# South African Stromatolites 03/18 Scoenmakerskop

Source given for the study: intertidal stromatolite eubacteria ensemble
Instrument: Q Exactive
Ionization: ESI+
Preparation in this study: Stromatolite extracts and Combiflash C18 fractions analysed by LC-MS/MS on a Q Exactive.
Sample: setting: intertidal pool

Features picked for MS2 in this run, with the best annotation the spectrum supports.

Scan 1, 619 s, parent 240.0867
strong (>30%): 222.0763 [C11H12NO4+] 208.0605 [C10H10NO4+]
medium (5-30%): 194.0812 [C10H12NO3+] 190.0499 [C10H8NO3+] 180.0656 [C9H10NO3+] 162.0550 [C9H8NO2+]
weak (<5%): 148.0392
What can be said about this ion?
Ion C11H14NO5+, likely [M+H]+ of C11H13NO5; structure open. (p = 0.92).
Ranked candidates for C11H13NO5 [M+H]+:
  28% monocillinol B, C=C1OC2C=C(C(=O)OC)CC(O)C2NC1=O
  72% something else

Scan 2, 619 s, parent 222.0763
strong (>30%): 222.0763 [precursor] 208.0605 [C10H10NO4+] 194.0814 [C10H12NO3+] 180.0655 [C9H10NO3+] 162.0550 [C9H8NO2+]
medium (5-30%): 190.0503 [C10H8NO3+] 163.0863 148.0394 [C8H6NO2+] 134.0596 [C8H8NO+]
weak (<5%): 198.0762 163.0256 121.9068 106.0649 91.9032
What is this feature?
Ion formula C11H12NO4+; adduct and structure open. (p = 0.98) Possibly an in-source product of 1.

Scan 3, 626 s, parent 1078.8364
strong (>30%): 531.4086 105.0005 [C3H5O2S+]
medium (5-30%): 345.2082 [C18H33O4S+] 291.1994 [C15H31O3S+] 273.1873 [C15H29O2S+] 123.0108 [C3H7O3S+] 111.1167 [C8H15+] 97.1012 [C7H13+] 85.1012 [C6H13+] 83.0857 [C6H11+]
weak (<5%): 783.9469 631.6530 447.3453 [C28H47O4+] 410.4751
Annotation?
Ion C60H120NO10S2+, likely [2M+NH4]+ of C30H58O5S; structure open. This ion alone may not settle the call. (p = 0.93)

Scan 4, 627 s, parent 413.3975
strong (>30%): 111.1169 [C8H15+] 97.1013 [C7H13+] 85.1014 [C6H13+] 83.0857 [C6H11+]
medium (5-30%): 139.1482 [C10H19+] 125.1325 [C9H17+] 91.9032
weak (<5%): 288.1733 275.8383 113.1327 [C8H17+] 81.0705
Annotation?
Ion C26H53O3+, likely [M+H]+ of C26H52O3; structure open. (p = 0.92)

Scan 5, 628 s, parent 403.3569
strong (>30%): 403.3575 [precursor] 137.0598 [C8H9O2+]
medium (5-30%): 207.1384 [C13H19O2+] 193.1224 [C12H17O2+] 179.1068 [C11H15O2+] 165.0913 [C10H13O2+] 155.0705 151.0755 [C9H11O2+]
weak (<5%): 263.2004 [C17H27O2+] 235.1689 [C15H23O2+] 221.1540 [C14H21O2+] 125.0595 [C7H9O2+] 109.0647 [C7H9O+] 85.1012 [C6H13+]
What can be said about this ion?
Ion formula C27H47O2+; adduct and structure open. (p = 1.00)

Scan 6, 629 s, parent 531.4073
strong (>30%): 105.0006 [C3H5O2S+]
medium (5-30%): 345.2099 [C18H33O4S+] 123.0113 [C3H7O3S+] 111.1169 [C8H15+] 97.1013 [C7H13+] 85.1013 [C6H13+]
weak (<5%): 291.1989 273.1884 83.0857 77.0060 [C2H5OS+]
Best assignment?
Ion formula C30H59O5S+; adduct and structure open. Class: Carboxylic acids and derivatives. (p = 1.00)

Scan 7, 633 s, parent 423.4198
strong (>30%): 423.4201 [precursor] 405.4094 [C28H53O+] 141.1275 [C9H17O+] 123.1169 [C9H15+] 121.1012 [C9H13+] 109.1013 [C8H13+] 97.1012 [C7H13+] 95.0856 [C7H11+] 85.1013 [C6H13+] 83.0857 [C6H11+] 81.0701 [C6H9+]
medium (5-30%): 135.1170 [C10H15+] 125.0962 [C8H13O+] 113.0964 [C7H13O+]
Which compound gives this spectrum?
Ion C28H55O2+, likely [M+H]+ of C28H54O2; structure open. (p = 0.73)

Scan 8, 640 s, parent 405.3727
strong (>30%): 405.3729 [precursor]
medium (5-30%): 209.1537 [C13H21O2+] 195.1379 [C12H19O2+] 181.1223 [C11H17O2+] 167.1067 [C10H15O2+] 153.0910 [C9H13O2+] 139.0754 [C8H11O2+] 111.0805 [C7H11O+] 95.0855 [C7H11+] 93.0699 [C7H9+]
weak (<5%): 279.2316 [C18H31O2+] 265.2164 [C17H29O2+] 223.1694 [C14H23O2+] 85.1013 [C6H13+]
What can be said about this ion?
The ion is best explained as C27H49O2+.
